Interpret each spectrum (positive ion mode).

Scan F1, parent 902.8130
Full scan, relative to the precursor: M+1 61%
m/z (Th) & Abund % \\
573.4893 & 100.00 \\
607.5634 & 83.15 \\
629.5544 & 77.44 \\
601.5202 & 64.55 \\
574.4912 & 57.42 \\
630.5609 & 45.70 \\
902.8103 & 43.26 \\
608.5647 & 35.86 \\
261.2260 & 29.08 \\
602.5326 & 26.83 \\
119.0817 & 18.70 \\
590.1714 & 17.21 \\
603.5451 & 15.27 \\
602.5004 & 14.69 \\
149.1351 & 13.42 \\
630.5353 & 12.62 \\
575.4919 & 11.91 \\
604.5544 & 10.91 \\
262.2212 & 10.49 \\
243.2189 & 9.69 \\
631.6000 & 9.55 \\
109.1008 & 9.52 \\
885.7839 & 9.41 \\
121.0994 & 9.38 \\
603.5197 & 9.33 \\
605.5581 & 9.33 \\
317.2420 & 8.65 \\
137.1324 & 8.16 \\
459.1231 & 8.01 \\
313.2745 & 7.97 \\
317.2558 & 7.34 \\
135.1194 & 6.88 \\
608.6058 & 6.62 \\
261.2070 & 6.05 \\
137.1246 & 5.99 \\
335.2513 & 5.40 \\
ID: The ion is C57H108NO6+. Class: Glycerolipids. Confidence 0.99. Retention 547 s. CE 20.
Assigned peaks: 902.8103 = precursor | 885.7839 = C57H105O6+ loss of NH3 | 631.6000 = C42H79O3+ | 630.5609 = C37H76NO6+ | 629.5544 = C41H73O4+ | 608.6058 = C43H78N+ | 607.5634 = C39H75O4+ | 604.5544 = C35H74NO6+ | 602.5326 = C35H72NO6+ | 601.5202 = C39H69O4+ | 573.4893 = C37H65O4+ | 313.2745 = C19H37O3+ | 261.2070 = C14H29O4+ | 137.1324 = C10H17+ | 121.0994 = C9H13+ | 109.1008 = C8H13+

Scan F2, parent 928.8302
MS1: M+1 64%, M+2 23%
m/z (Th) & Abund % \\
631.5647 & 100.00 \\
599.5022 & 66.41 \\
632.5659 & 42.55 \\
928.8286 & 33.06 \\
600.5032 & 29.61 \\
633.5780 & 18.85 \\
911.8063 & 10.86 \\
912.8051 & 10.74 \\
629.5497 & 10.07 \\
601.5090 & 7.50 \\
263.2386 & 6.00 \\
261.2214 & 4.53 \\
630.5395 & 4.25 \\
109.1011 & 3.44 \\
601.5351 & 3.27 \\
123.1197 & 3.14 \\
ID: The ion is C59H110NO6+. Confidence 0.98. Retention 547 s. CE 20.
Assigned peaks: 928.8286 = precursor | 912.8051 = C58H106NO6+ loss of CH4 | 911.8063 = C59H107O6+ loss of NH3 | 633.5780 = C41H77O4+ | 631.5647 = C41H75O4+ | 630.5395 = C40H72NO4+ | 629.5497 = C41H73O4+ | 599.5022 = C39H67O4+ | 263.2386 = C18H31O+ | 261.2214 = C18H29O+

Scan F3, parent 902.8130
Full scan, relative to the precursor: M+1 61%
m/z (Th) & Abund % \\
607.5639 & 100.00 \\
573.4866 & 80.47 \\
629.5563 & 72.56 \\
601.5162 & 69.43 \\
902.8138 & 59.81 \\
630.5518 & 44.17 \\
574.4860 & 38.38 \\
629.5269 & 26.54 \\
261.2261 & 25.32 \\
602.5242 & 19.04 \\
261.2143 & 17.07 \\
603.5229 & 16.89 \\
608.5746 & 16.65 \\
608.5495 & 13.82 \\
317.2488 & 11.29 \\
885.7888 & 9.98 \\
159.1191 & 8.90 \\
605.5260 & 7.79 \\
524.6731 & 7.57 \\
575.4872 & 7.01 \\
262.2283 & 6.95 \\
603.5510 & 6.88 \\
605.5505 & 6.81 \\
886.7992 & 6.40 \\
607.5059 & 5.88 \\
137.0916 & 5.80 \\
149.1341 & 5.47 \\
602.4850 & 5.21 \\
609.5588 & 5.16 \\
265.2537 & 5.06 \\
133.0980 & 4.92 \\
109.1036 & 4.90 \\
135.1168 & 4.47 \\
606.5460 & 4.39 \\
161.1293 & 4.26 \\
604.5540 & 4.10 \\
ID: The ion is C57H108NO6+. Confidence 0.99. Retention 547 s. CE 20.
Assigned peaks: 902.8138 = precursor | 885.7888 = C57H105O6+ loss of NH3 | 630.5518 = C40H72NO4+ | 629.5563 = C41H73O4+ | 607.5639 = C39H75O4+ | 606.5460 = C38H72NO4+ | 605.5505 = C39H73O4+ | 604.5540 = C35H74NO6+ | 603.5510 = C36H75O6+ | 601.5162 = C39H69O4+ | 574.4860 = C36H64NO4+ | 573.4866 = C37H65O4+ | 317.2488 = C21H33O2+ | 265.2537 = C18H33O+ | 149.1341 = C11H17+ | 135.1168 = C10H15+

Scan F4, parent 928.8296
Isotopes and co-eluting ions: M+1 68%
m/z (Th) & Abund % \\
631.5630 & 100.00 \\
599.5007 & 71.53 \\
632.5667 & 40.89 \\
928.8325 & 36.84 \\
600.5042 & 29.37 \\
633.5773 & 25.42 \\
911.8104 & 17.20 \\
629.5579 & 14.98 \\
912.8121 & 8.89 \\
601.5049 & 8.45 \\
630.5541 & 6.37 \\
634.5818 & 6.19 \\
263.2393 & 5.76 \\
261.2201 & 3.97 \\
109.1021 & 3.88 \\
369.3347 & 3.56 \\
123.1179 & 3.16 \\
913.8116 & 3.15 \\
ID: The ion is C59H110NO6+. Confidence 0.98. Retention 547 s. CE 20.
Assigned peaks: 928.8325 = precursor | 911.8104 = C59H107O6+ loss of NH3 | 633.5773 = C41H77O4+ | 631.5630 = C41H75O4+ | 599.5007 = C39H67O4+ | 263.2393 = C18H31O+

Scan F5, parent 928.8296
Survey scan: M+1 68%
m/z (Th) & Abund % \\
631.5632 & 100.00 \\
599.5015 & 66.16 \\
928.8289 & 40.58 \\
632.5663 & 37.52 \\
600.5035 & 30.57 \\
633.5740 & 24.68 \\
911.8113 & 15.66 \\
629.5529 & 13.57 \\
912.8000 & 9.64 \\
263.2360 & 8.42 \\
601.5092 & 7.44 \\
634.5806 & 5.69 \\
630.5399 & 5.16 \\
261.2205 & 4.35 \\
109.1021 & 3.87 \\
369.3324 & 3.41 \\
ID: The ion is C59H110NO6+. Confidence 0.98. Retention 548 s. CE 20.
Assigned peaks: 928.8289 = precursor | 912.8000 = C58H106NO6+ loss of CH4 | 911.8113 = C59H107O6+ loss of NH3 | 634.5806 = C40H76NO4+ | 631.5632 = C41H75O4+ | 630.5399 = C40H72NO4+ | 629.5529 = C41H73O4+ | 599.5015 = C39H67O4+ | 263.2360 = C18H31O+ | 261.2205 = C18H29O+

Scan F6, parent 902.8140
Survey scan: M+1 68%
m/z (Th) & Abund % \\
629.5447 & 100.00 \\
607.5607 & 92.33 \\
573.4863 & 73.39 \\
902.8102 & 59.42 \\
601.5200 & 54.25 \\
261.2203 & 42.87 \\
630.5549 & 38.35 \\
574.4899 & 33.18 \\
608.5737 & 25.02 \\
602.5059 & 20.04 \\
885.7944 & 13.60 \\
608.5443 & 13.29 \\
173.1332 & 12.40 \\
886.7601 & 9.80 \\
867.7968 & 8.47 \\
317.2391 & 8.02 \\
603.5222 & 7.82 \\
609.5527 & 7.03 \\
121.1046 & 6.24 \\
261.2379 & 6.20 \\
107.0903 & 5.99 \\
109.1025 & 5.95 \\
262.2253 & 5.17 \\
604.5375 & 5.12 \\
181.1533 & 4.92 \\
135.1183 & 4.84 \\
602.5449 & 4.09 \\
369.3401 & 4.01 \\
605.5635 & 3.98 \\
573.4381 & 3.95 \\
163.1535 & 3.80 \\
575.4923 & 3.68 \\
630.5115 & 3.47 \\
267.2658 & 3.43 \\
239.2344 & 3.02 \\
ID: The ion is C57H108NO6+. Confidence 0.99. Retention 548 s. CE 20.
Assigned peaks: 902.8102 = precursor | 885.7944 = C57H105O6+ loss of NH3 | 629.5447 = C41H73O4+ | 607.5607 = C39H75O4+ | 602.5449 = C39H72NO3+ | 601.5200 = C39H69O4+ | 573.4863 = C37H65O4+ | 261.2203 = C18H29O+ | 173.1332 = C13H17+ | 135.1183 = C10H15+ | 109.1025 = C8H13+

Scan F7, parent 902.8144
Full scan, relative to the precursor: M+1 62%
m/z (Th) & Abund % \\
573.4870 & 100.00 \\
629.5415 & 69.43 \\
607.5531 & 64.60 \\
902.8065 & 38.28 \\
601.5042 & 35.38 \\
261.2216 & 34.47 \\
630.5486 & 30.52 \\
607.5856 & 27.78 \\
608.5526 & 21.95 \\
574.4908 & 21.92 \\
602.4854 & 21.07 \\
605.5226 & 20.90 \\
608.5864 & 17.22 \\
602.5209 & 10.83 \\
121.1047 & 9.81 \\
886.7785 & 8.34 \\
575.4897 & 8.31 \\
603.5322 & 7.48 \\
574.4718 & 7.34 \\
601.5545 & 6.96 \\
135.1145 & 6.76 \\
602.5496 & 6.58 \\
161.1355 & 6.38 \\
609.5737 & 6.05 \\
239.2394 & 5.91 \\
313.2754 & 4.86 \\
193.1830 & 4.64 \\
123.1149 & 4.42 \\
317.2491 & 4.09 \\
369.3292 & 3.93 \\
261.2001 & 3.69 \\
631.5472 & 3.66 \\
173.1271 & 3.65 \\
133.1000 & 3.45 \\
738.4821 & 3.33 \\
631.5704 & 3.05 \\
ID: The ion is C57H108NO6+. Class: Glycerolipids. Confidence 0.97. Retention 549 s. CE 20.
Assigned peaks: 902.8065 = precursor | 886.7785 = C56H104NO6+ loss of CH4 | 630.5486 = C40H72NO4+ | 603.5322 = C39H71O4+ | 602.5496 = C39H72NO3+ | 602.5209 = C38H68NO4+ | 601.5545 = C40H73O3+ | 573.4870 = C37H65O4+ | 317.2491 = C21H33O2+ | 313.2754 = C19H37O3+ | 261.2216 = C18H29O+ | 239.2394 = C16H31O+ | 123.1149 = C9H15+

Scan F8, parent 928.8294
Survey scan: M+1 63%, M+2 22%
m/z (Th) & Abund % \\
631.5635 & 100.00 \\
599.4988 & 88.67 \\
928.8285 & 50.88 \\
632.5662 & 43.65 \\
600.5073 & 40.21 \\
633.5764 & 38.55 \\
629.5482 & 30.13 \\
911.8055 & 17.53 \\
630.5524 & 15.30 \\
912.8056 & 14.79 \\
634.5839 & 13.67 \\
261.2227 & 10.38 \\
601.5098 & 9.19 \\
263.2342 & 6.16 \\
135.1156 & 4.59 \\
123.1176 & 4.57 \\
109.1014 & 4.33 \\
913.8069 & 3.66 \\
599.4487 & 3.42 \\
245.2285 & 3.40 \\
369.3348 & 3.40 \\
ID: The ion is C59H110NO6+. Confidence 0.98. Retention 549 s. CE 20.
Assigned peaks: 928.8285 = precursor | 912.8056 = C58H106NO6+ loss of CH4 | 911.8055 = C59H107O6+ loss of NH3 | 634.5839 = C40H76NO4+ | 633.5764 = C41H77O4+ | 631.5635 = C41H75O4+ | 630.5524 = C40H72NO4+ | 629.5482 = C41H73O4+ | 599.4988 = C39H67O4+ | 263.2342 = C18H31O+ | 261.2227 = C18H29O+ | 135.1156 = C10H15+ | 123.1176 = C9H15+ | 109.1014 = C8H13+

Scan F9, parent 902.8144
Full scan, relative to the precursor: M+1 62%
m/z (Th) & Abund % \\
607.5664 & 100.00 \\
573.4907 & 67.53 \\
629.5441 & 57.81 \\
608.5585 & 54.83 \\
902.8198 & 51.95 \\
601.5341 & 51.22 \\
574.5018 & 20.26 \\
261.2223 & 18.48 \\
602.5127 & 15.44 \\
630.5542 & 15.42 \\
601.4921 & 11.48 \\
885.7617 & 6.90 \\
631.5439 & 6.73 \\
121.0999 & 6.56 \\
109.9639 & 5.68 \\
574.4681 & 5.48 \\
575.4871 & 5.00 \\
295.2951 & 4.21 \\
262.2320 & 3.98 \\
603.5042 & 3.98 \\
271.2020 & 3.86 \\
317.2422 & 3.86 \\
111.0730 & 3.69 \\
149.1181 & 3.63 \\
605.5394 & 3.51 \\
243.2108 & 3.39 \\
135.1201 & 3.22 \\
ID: The ion is C57H108NO6+. Confidence 0.98. Retention 549 s. CE 20.
Assigned peaks: 902.8198 = precursor | 629.5441 = C41H73O4+ | 608.5585 = C38H74NO4+ | 607.5664 = C39H75O4+ | 602.5127 = C38H68NO4+ | 601.5341 = C36H73O6+ | 574.5018 = C33H68NO6+ | 573.4907 = C37H65O4+ | 261.2223 = C18H29O+ | 121.0999 = C9H13+

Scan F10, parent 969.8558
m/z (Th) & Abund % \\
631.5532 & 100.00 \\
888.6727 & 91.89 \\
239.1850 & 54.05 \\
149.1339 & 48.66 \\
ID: The ion is C61H113N2O6+. This ion alone may not settle the call. Confidence 0.96. Retention 549 s. CE 20.
Assigned peaks: 149.1339 = C11H17+

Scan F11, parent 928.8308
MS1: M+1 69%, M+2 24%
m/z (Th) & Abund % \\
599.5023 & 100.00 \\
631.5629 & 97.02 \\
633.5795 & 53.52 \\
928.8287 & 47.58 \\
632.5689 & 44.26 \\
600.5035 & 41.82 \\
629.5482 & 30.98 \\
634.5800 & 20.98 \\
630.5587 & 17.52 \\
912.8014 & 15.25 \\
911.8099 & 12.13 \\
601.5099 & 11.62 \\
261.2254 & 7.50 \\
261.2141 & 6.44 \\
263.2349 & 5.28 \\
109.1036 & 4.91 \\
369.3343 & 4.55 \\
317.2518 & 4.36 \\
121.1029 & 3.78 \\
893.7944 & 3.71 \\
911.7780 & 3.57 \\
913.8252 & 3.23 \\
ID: The ion is C59H110NO6+. Class: Glycerolipids. Confidence 0.98. Retention 550 s. CE 20.
Assigned peaks: 928.8287 = precursor | 912.8014 = C58H106NO6+ loss of CH4 | 911.8099 = C59H107O6+ loss of NH3 | 633.5795 = C41H77O4+ | 631.5629 = C41H75O4+ | 629.5482 = C41H73O4+ | 599.5023 = C39H67O4+ | 369.3343 = C23H45O3+ | 263.2349 = C18H31O+

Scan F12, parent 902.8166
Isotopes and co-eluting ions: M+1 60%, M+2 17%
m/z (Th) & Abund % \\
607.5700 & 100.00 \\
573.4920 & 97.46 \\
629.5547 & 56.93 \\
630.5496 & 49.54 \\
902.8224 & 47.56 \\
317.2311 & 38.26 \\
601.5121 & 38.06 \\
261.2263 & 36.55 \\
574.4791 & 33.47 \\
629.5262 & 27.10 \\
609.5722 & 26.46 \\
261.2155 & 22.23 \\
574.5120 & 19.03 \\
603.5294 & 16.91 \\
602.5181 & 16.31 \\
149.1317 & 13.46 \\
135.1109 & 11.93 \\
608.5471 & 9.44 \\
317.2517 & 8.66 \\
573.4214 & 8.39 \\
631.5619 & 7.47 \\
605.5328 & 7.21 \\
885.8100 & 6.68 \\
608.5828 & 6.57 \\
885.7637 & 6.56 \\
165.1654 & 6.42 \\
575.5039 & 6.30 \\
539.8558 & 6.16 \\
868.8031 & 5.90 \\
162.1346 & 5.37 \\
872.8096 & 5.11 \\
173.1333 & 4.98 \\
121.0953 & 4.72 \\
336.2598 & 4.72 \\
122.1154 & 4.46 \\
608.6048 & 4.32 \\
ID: The ion is C57H108NO6+. Confidence 0.96. Retention 550 s. CE 20.
Assigned peaks: 902.8224 = precursor | 872.8096 = C56H106NO5+ loss of CH2O | 630.5496 = C40H72NO4+ | 629.5547 = C41H73O4+ | 608.6048 = C39H78NO3+ | 607.5700 = C39H75O4+ | 603.5294 = C39H71O4+ | 601.5121 = C39H69O4+ | 575.5039 = C37H67O4+ | 574.4791 = C36H64NO4+ | 573.4920 = C37H65O4+ | 317.2311 = C17H33O5+ | 173.1333 = C13H17+ | 165.1654 = C12H21+ | 149.1317 = C11H17+

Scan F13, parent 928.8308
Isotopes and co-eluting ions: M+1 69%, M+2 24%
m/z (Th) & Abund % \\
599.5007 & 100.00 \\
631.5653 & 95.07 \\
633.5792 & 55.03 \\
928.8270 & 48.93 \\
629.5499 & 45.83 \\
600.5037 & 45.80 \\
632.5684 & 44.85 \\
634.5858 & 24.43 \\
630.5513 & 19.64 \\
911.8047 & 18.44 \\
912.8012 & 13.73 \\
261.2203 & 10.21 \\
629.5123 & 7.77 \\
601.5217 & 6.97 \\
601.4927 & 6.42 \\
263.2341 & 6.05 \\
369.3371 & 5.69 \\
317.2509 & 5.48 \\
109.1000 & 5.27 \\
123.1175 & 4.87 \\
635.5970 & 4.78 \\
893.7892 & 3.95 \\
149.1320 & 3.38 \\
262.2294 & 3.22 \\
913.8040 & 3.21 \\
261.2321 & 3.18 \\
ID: The ion is C59H110NO6+. Confidence 0.98. Retention 550 s. CE 20.
Assigned peaks: 928.8270 = precursor | 912.8012 = C58H106NO6+ loss of CH4 | 911.8047 = C59H107O6+ loss of NH3 | 635.5970 = C41H79O4+ | 633.5792 = C41H77O4+ | 631.5653 = C41H75O4+ | 629.5499 = C41H73O4+ | 629.5123 = C40H69O5+ | 601.5217 = C39H69O4+ | 599.5007 = C39H67O4+ | 369.3371 = C23H45O3+ | 317.2509 = C21H33O2+ | 263.2341 = C18H31O+ | 261.2203 = C18H29O+ | 123.1175 = C9H15+ | 109.1000 = C8H13+

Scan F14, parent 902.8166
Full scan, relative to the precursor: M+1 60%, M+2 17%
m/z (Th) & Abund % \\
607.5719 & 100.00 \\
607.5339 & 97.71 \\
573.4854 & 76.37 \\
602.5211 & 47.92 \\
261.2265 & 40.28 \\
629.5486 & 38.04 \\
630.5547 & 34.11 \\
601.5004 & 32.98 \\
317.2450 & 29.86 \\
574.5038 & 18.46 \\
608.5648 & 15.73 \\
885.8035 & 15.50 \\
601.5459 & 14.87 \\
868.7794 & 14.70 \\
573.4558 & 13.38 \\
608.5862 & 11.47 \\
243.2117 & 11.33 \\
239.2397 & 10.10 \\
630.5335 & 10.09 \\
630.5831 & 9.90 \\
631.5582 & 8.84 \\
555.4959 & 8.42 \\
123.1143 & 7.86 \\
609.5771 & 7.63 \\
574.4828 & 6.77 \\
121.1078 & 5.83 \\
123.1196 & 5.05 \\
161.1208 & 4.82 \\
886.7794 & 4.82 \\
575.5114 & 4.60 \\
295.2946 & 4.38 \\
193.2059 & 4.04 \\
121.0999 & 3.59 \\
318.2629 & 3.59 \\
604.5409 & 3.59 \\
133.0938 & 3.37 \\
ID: The ion is C57H108NO6+. Class: Glycerolipids. Confidence 0.91. Retention 550 s. CE 20.
Assigned peaks: 886.7794 = C56H104NO6+ loss of CH4 | 868.7794 = C56H102NO5+ loss of CH6O | 630.5831 = C41H76NO3+ | 629.5486 = C41H73O4+ | 609.5771 = C39H77O4+ | 608.5648 = C38H74NO4+ | 607.5719 = C39H75O4+ | 607.5339 = C38H71O5+ | 602.5211 = C38H68NO4+ | 601.5459 = C36H73O6+ | 574.5038 = C33H68NO6+ | 574.4828 = C36H64NO4+ | 573.4854 = C37H65O4+ | 555.4959 = C34H67O5+ | 317.2450 = C21H33O2+ | 243.2117 = C18H27+ | 239.2397 = C16H31O+

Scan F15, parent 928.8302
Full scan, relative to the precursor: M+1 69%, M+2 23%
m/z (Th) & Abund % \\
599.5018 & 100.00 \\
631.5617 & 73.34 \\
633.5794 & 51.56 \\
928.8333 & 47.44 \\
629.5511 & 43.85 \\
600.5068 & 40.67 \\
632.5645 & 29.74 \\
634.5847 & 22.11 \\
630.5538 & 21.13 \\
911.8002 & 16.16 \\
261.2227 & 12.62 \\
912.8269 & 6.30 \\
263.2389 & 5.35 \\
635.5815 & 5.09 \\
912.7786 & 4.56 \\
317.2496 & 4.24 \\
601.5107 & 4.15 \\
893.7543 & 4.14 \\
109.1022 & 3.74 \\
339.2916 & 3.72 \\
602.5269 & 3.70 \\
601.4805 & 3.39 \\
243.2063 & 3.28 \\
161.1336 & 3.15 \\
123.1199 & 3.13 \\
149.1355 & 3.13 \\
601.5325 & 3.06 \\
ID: The ion is C59H110NO6+. Confidence 0.98. Retention 551 s. CE 20.
Assigned peaks: 928.8333 = precursor | 911.8002 = C59H107O6+ loss of NH3 | 633.5794 = C41H77O4+ | 631.5617 = C41H75O4+ | 629.5511 = C41H73O4+ | 599.5018 = C39H67O4+ | 317.2496 = C21H33O2+ | 263.2389 = C18H31O+ | 261.2227 = C18H29O+

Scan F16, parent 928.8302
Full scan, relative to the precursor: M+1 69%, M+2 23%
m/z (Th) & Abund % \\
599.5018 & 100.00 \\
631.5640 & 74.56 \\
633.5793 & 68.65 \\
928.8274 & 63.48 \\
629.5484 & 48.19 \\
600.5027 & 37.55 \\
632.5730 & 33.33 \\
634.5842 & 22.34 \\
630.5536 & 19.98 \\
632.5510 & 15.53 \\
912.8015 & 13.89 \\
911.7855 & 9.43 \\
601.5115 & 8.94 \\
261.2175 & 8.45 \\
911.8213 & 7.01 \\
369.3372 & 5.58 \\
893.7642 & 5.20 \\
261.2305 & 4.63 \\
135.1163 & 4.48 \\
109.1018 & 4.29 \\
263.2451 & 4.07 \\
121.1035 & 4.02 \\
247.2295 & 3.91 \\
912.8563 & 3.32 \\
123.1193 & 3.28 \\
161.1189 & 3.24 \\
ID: The ion is C59H110NO6+. Confidence 0.98. Retention 551 s. CE 20.
Assigned peaks: 928.8274 = precursor | 912.8015 = C58H106NO6+ loss of CH4 | 633.5793 = C41H77O4+ | 631.5640 = C41H75O4+ | 629.5484 = C41H73O4+ | 599.5018 = C39H67O4+ | 369.3372 = C23H45O3+ | 135.1163 = C10H15+ | 109.1018 = C8H13+

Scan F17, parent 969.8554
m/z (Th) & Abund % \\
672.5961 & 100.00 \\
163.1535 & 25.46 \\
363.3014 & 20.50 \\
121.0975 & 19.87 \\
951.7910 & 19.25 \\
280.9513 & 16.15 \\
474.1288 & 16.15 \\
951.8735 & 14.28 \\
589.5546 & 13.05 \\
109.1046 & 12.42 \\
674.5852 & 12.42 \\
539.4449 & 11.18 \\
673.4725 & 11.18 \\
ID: The ion is C61H113N2O6+. This ion alone may not settle the call. Confidence 0.97. Retention 551 s. CE 20.
Assigned peaks: 672.5961 = C43H78NO4+ | 121.0975 = C4H13N2O2+

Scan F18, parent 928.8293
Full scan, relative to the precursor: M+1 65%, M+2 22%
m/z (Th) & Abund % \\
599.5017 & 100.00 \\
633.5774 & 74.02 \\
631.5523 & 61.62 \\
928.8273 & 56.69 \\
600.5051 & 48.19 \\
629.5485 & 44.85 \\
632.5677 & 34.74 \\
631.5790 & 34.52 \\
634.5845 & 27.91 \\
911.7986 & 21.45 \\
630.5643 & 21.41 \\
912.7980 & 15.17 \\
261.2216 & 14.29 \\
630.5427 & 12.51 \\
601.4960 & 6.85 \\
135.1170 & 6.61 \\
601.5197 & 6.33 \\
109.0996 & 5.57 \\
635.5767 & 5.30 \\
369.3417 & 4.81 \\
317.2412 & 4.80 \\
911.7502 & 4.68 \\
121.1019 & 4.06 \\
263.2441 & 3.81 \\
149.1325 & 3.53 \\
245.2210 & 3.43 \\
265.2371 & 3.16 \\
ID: The ion is C59H110NO6+. Confidence 0.96. Retention 552 s. CE 20.
Assigned peaks: 928.8273 = precursor | 912.7980 = C58H106NO6+ loss of CH4 | 911.7986 = C59H107O6+ loss of NH3 | 634.5845 = C40H76NO4+ | 633.5774 = C41H77O4+ | 632.5677 = C40H74NO4+ | 630.5643 = C37H76NO6+ | 630.5427 = C40H72NO4+ | 629.5485 = C41H73O4+ | 601.5197 = C39H69O4+ | 599.5017 = C39H67O4+ | 261.2216 = C18H29O+ | 135.1170 = C10H15+ | 121.1019 = C9H13+ | 109.0996 = C8H13+

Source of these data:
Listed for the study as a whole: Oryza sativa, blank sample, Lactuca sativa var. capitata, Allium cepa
Acquired on: Waters Xevo G2 Q-Tof
Sample metadata: tissue: fruit; organism: Fragaria x ananassa
Data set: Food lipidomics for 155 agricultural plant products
